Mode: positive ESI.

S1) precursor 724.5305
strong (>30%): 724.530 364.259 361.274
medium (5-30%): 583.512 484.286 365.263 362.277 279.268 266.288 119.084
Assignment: Likely formula C41H74NO7P ([M+H]+, ion C41H75NO7P+). Elutes at 11.8 min.

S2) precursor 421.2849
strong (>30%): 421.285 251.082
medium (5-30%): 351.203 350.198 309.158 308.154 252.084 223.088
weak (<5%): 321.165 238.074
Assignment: Likely formula C27H36N2O2 ([M+H]+, ion C27H37N2O2+). Elutes at 12.5 min.
Ranked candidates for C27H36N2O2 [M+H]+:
- 12% CCCCCCCCNc1ccc(NCCCCC)c2c1C(=O)c1ccccc1C2=O (in silico)
- 9% 1-(2-ethylhexylamino)-4-(pentylamino)anthracene-9,10-dione, CCCCCNc1ccc(NCC(CC)CCCC)c2c1C(=O)c1ccccc1C2=O
- 79% other

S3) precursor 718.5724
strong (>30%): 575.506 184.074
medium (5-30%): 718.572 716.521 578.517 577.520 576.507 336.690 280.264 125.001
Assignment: ether phosphatidylcholine; PC O-32:1; C40H80NO7P; [M+H]+. Sum composition; the individual chains are not resolved. Elutes at 11.2 min.

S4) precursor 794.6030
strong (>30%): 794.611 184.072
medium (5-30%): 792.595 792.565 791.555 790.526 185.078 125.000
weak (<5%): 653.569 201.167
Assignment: Level 3: PC O-38:5 | C46H84NO7P | [M+H]+. Elutes at 11.3 min.

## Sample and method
Instrument: maXis
Sample metadata: run type: pooled QC
Data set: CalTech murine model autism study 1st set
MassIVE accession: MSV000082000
